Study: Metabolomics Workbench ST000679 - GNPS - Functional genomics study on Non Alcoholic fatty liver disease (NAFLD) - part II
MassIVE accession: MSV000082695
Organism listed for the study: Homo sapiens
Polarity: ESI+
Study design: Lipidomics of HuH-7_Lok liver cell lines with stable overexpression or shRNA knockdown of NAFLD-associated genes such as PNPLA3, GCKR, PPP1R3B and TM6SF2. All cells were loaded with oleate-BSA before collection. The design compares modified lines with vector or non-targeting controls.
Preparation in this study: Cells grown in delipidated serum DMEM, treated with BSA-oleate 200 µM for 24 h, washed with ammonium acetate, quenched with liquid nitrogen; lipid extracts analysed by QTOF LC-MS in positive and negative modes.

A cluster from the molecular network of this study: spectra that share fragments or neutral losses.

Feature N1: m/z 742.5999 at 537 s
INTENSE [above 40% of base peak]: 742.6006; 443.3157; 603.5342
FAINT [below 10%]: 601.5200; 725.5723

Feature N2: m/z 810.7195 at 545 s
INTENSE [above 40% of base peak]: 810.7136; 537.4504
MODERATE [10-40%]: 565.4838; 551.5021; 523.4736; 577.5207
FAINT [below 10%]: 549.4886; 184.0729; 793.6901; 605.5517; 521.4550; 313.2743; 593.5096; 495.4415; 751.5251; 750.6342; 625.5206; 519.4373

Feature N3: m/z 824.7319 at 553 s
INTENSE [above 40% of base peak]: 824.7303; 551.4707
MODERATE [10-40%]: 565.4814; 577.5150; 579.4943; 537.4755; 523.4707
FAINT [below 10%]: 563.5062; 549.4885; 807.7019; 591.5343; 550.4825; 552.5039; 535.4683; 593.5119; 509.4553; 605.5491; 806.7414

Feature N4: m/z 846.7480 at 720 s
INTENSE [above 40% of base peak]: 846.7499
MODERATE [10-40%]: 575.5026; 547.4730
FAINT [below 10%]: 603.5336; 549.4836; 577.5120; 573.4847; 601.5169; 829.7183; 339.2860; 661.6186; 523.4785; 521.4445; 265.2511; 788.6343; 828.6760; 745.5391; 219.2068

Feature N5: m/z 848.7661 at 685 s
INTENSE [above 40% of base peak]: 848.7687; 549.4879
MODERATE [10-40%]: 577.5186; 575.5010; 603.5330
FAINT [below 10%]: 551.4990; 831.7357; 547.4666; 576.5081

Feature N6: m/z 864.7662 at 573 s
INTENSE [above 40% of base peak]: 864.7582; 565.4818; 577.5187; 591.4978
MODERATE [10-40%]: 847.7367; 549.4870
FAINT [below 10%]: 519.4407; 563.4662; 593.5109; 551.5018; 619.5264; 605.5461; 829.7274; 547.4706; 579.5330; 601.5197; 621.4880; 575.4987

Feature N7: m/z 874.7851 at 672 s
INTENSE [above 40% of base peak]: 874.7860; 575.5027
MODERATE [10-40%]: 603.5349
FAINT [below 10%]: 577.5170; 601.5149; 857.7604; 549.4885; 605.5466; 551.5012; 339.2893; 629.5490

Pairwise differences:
N7 = N5 +C2H2 (26.0190)
N6 = N5 +O (16.0001)
N5 = N4 +H2 (2.0181)
N7 = N1 +C9H24 (132.1852)
N6 = N2 +C4H6 (54.0467)
N6 = N3 +C3H4 (40.0344)

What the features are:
N5: [M+NH4]+ of TG 50:2, C53H98O6 (rule-based lipid annotation).
N7: Lipid: TG 52:3 (C55H100O6, [M+NH4]+).
N6: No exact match. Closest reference: TG 50:2 ([M+NH4]+ 848.7702), shifted by +15.9949 (+O). Formula C53H98O7, [M+NH4]+. The formula is firmer than the structure.
N4: C53H100NO6+; most likely C53H96O6 as [M+NH4]+. No structure assigned. Likely class: Glycerolipids.
N1: C46H80NO6+; most likely C46H76O6 as [M+NH4]+. No structure assigned.
N2: C49H96NO7+; most likely C49H92O7 as [M+NH4]+. No structure assigned.
N3: Ion formula C50H98NO7+; adduct and structure open.
